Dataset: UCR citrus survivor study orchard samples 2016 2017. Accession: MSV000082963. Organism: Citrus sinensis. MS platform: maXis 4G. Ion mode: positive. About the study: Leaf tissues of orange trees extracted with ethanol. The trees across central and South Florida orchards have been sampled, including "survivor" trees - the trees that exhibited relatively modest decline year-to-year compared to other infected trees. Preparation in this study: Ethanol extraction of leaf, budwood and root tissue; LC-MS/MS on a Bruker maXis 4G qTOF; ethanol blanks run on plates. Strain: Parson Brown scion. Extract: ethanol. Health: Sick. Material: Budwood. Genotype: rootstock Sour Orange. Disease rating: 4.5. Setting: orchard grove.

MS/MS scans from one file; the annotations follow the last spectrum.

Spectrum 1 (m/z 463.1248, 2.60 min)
145.030;1738
175.077;1573
177.053;2524 C10H9O3+
215.075;1541 C6H15O8+
233.080;1541 C13H13O4+
313.070;8296 C17H13O6+
329.071;2197
339.086;1573 C19H15O6+
343.084;9575 C18H15O7+
344.078;1573
367.083;2952 C20H15O7+ (C2H8O4 lost)
371.116;1410
397.094;2131 C21H17O8+ (CH6O3 lost)
409.098;2722
427.105;2656 C22H19O9+ (2 H2O lost)
427.146;1476
445.113;1902 C22H21O10+ (H2O lost)
463.121;10000 precursor
Spectrum 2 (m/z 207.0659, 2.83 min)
91.055;836 C7H7+
119.048;1957 C8H7O+ (C3H4O3 lost)
120.054;346
132.019;374
135.045;374 C8H7O2+ (C3H4O2 lost)
136.052;236
143.999;170
147.044;2573 C9H7O2+ (C2H4O2 lost)
148.048;308
149.024;698 C8H5O3+ (C3H6O lost)
157.041;610
162.010;335
164.048;297
174.979;165
175.040;5073 C10H7O3+ (CH4O lost)
176.040;649
179.069;533 C10H11O3+ (CO lost)
207.065;10000 precursor
Spectrum 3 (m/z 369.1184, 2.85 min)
85.028;279
119.048;488 C8H7O+
147.044;822 C9H7O2+
175.040;2455 C10H7O3+
176.043;437
177.046;209
207.066;10000 C11H11O4+
208.068;801
209.077;221
303.087;443 C16H15O6+ (CH6O3 lost)
304.090;439
326.078;251
335.086;283
344.090;362
351.107;1967 C17H19O8+ (H2O lost)
369.119;2299 precursor
Spectrum 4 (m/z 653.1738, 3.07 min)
103.038;225
127.038;587 C6H7O3+
137.061;216
145.051;441
177.059;237
271.075;291
331.049;366
332.053;1090
337.111;300
338.106;283
346.999;320
347.019;370
347.078;10000 C17H15O8+
348.078;2188
653.171;936 precursor
Spectrum 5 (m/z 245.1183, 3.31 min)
124.964;1098
131.046;682
135.082;801
159.046;920
161.037;1039
161.059;2078 C10H9O2+ (C5H8O lost)
187.078;712
189.016;742
189.056;9258 C11H9O3+ (C4H8 lost)
190.058;1899
201.048;891
214.980;712
222.082;742
227.068;712
229.089;920
234.952;861
243.053;742
245.119;10000 precursor
Spectrum 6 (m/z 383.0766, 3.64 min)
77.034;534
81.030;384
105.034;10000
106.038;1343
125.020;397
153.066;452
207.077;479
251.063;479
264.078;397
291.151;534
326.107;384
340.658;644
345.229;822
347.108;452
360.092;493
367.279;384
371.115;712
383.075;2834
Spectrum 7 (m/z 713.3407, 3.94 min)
125.070;652 C6H9N2O+
159.092;1431 C10H11N2+
171.090;406 C11H11N2+
195.111;537
256.147;789
284.135;724 C11H18N5O4+
289.136;548 C8H17N8O4+
338.114;422
355.125;499
376.150;592
381.193;630
500.266;411
588.290;411
642.303;554 C34H40N7O6+ (C3H5NO lost)
643.312;428
685.346;2649 C36H45N8O6+ (CO lost)
686.342;1611
713.345;10000 precursor
Spectrum 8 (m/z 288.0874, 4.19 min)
202.051;250
212.036;237
216.064;496 C12H10NO3+ (C3H4O2 lost)
217.072;152
230.045;698 C12H8NO4+ (C3H6O lost)
231.053;179
244.062;320 C13H10NO4+ (C2H4O lost)
245.068;542
273.016;200
273.064;7451
274.067;655
275.068;170
288.087;10000 precursor
Spectrum 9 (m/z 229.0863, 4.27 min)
131.048;145 C9H7O+ (C5H6O2 lost)
147.043;171 C9H7O2+ (C5H6O lost)
159.046;412
163.041;161
171.045;105 C11H7O2+ (C3H6O lost)
173.061;98 C11H9O2+ (C3H4O lost)
175.038;1203 C10H7O3+ (C4H6 lost)
176.034;148
185.058;287 C12H9O2+ (C2H4O lost)
187.038;407 C11H7O3+ (C3H6 lost)
189.053;168 C11H9O3+ (C3H4 lost)
201.059;150
208.067;145
211.075;302 C14H11O2+ (H2O lost)
213.054;409 C13H9O3+ (CH4 lost)
214.064;700
227.077;121
229.086;10000 precursor
Spectrum 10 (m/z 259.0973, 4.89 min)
161.060;289 C10H9O2+ (C5H6O2 lost)
177.063;237
189.055;448 C11H9O3+ (C4H6O lost)
198.919;263
201.059;444
203.026;228
205.051;1064 C11H9O4+ (C4H6 lost)
216.947;233
217.051;560
227.068;819 C14H11O3+ (CH4O lost)
229.050;1337 C13H9O4+ (C2H6 lost)
230.054;332
231.099;272 C14H15O3+ (CO lost)
234.948;272
243.082;284
244.072;267
252.947;629
259.097;10000 precursor
Spectrum 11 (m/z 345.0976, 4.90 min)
148.052;150
149.062;138
269.046;155 C15H9O5+ (C3H8O2 lost)
284.036;170
284.069;2377
285.073;431
286.044;145
287.060;191
297.039;145 C16H9O6+ (C2H8O lost)
312.062;1665
313.073;903
314.067;143
328.097;158
329.076;178
330.074;1504
331.076;316
343.117;690
345.098;10000 precursor
Spectrum 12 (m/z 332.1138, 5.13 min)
105.031;250
149.059;1121 C9H9O2+
167.089;311
174.050;298
185.048;286
230.046;439 C12H8NO4+
241.033;384
255.168;268
259.048;804
287.042;378
290.900;225
299.080;439
299.798;219
302.068;5771 C15H12NO6+ (C2H6 lost)
303.066;548
316.078;311
317.089;1261
332.112;10000 precursor
Spectrum 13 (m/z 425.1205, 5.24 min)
245.150;119
315.887;108
318.891;127
327.903;119
331.221;138
335.023;112
338.894;134
367.355;123
381.105;97
383.133;97
388.043;127
393.131;134
395.030;209
395.073;2639 C19H16NaO8+ (C2H6 lost)
396.081;631
410.101;552
411.100;187
425.123;10000 precursor
Spectrum 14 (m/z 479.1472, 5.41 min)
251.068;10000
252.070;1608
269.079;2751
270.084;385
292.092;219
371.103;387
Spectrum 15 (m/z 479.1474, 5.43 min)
251.068;10000
252.074;2001
259.096;264
269.037;304
269.078;2542 C14H14NaO4+
270.083;349
292.096;514
371.089;357
Spectrum 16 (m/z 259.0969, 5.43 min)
128.059;262
149.063;267
177.059;307
189.055;498 C11H9O3+ (C4H6O lost)
201.053;473 C12H9O3+ (C3H6O lost)
202.085;272
205.049;1293 C11H9O4+ (C4H6 lost)
213.056;262
217.048;679 C12H9O4+ (C3H6 lost)
217.083;513
227.068;518 C14H11O3+ (CH4O lost)
229.048;1921 C13H9O4+ (C2H6 lost)
230.053;287
241.073;423
244.069;307
252.950;649
254.955;292
259.097;10000 precursor
Spectrum 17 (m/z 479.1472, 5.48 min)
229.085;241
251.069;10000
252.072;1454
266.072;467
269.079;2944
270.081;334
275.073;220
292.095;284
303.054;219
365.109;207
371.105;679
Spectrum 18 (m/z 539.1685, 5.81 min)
280.941;327
281.080;10000
282.083;1270
283.079;494
299.046;471
299.092;2424 C17H15O5+
300.089;479
301.103;349
322.113;418
400.108;274
428.857;380
487.813;304
498.476;562
507.498;1793
507.994;456
509.998;395
516.491;395
519.012;699
Spectrum 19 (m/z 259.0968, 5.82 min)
189.051;76
193.049;84 C10H9O4+ (C5H6 lost)
199.077;72 C13H11O2+ (C2H4O2 lost)
201.054;275 C12H9O3+ (C3H6O lost)
203.033;99 C11H7O4+ (C4H8 lost)
205.049;221 C11H9O4+ (C4H6 lost)
213.056;263 C13H9O3+ (C2H6O lost)
217.046;81
227.071;757 C14H11O3+ (CH4O lost)
228.074;166
229.049;1322 C13H9O4+ (C2H6 lost)
230.056;279
234.936;94
241.088;86
243.066;259 C14H11O4+ (CH4 lost)
244.073;234
252.951;143
259.097;10000 precursor
Spectrum 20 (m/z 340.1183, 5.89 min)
226.047;76
264.064;183 C16H10NO3+ (C3H8O2 lost)
272.060;92
278.077;82
282.079;155
284.056;508 C15H10NO5+ (C4H8 lost)
285.056;89
298.070;85 C16H12NO5+ (C3H6 lost)
307.089;92
308.091;182 C18H14NO4+ (CH4O lost)
310.072;1638 C17H12NO5+ (C2H6 lost)
311.077;395
315.110;103
322.101;89
324.083;189
325.095;381
338.098;122
340.119;10000 precursor

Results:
1 (463.1248): Composition C22H23O11+; not identified further. Likely class: Flavonoids.
2 (207.0659): Composition C11H11O4+; not identified further. Likely class: Cinnamic acids and derivatives.
3 (369.1184): Composition C17H21O9+; not identified further. Likely class: Cinnamic acids and derivatives.
4 (653.1738): Composition C29H33O17+; not identified further. (p = 1.00)
5 (245.1183): C15H17O3+; most likely C15H16O3 as [M+H]+. No structure assigned. Likely class: Coumarins and derivatives.
Possible structures for C15H16O3 [M+H]+ (probability): Osthole, COc1ccc2ccc(=O)oc2c1CC=C(C)C (0.34) | 7-methoxy-8-pent-2-enylchromen-2-one, CCC=CCc1c(OC)ccc2ccc(=O)oc12 (0.07) | 7-methoxy-8-(3-methylbut-3-enyl)chromen-2-one, C=C(C)CCc1c(OC)ccc2ccc(=O)oc12 (0.04) | other (0.55)
6 (383.0766): No annotation.
7 (713.3407): C37H45N8O7+; most likely C37H44N8O7 as [M+H]+. No structure assigned. Likely class: Carboxylic acids and derivatives. (p = 0.92).
Possible structures for C37H44N8O7 [M+H]+ (probability): CC1NC(=O)CNC(=O)CNC(=O)C(Cc2ccccc2)NC(=O)C(Cc2c[nH]c3ccccc23)NC(=O)C2CCCN2C(=O)C2CCCN2C1=O (in silico) (0.21) | other (0.79)
8 (288.0874): C15H14NO5+; most likely C15H13NO5 as [M+H]+. No structure assigned.
9 (229.0863): C14H13O3+; most likely C14H12O3 as [M+H]+. No structure assigned.
Possible structures for C14H12O3 [M+H]+ (probability): Seselin, CC1(C)C=Cc2c(ccc3ccc(=O)oc23)O1 (0.19) | Xanthyletin, CC1(C)C=Cc2cc3ccc(=O)oc3cc2O1 (0.11) | other (0.70)
10 (259.0973): Composition C15H15O4+; not identified further.
11 (345.0976): C18H17O7+; most likely C18H16O7 as [M+H]+. No structure assigned. Likely class: Flavonoids.
Possible structures for C18H16O7 [M+H]+ (probability): Cirsilineol, COc1cc(-c2cc(=O)c3c(O)c(OC)c(OC)cc3o2)ccc1O (0.50) | Eupatorin, COc1ccc(-c2cc(=O)c3c(O)c(OC)c(OC)cc3o2)cc1O (0.31) | other (0.19)
12 (332.1138): C17H18NO6+; most likely C17H17NO6 as [M+H]+. No structure assigned. (p = 0.94).
Possible structures for C17H17NO6 [M+H]+ (probability): Citibrasine, COc1c(OC)c(OC)c2c(c1O)c(=O)c1cccc(O)c1n2C (0.18) | other (0.82)
13 (425.1205): C21H22NaO8+; most likely C21H22O8 as [M+Na]+. No structure assigned. Likely class: Flavonoids. (p = 0.90)
14 (479.1472): Composition C28H24NaO6+; not identified further. Likely class: Coumarins and derivatives.
15 (479.1474): Composition C28H24NaO6+; not identified further. Likely class: Coumarins and derivatives. (p = 0.99)
16 (259.0969): Composition C15H15O4+; not identified further. (p = 0.97).
Possible structures for C15H14O4 [M+H]+ (probability): 4-methoxy-8,8-dimethylpyrano[2,3-f]chromen-2-one, COc1cc(=O)oc2c3c(ccc12)OC(C)(C)C=C3 (0.04) | Ptaeroxylin, CC1=CCc2c(cc3oc(C)cc(=O)c3c2O)OC1 (0.03) | 5-Methoxyseselin, COc1cc2c(c3oc(=O)ccc13)C=CC(C)(C)O2 (0.03) | other (0.90)
17 (479.1472): Composition C28H24NaO6+; not identified further. Likely class: Coumarins and derivatives. (p = 0.99)
18 (539.1685): Composition C30H28NaO8+; not identified further.
19 (259.0968): Composition C15H15O4+; not identified further. Likely class: Coumarins and derivatives.
20 (340.1183): C19H18NO5+; most likely C19H17NO5 as [M+H]+. No structure assigned. Likely class: Quinolines and derivatives. (p = 0.98).
Possible structures for C19H17NO5 [M+H]+ (probability): COc1c(O)ccc2c(=O)c3c(O)cc4c(c3[nH]c12)C=CC(C)(C)O4 (0.20) | Citracridone III, Cn1c2c(O)c(O)ccc2c(=O)c2c(O)cc3c(c21)C=CC(C)(C)O3 (0.05) | other (0.75)
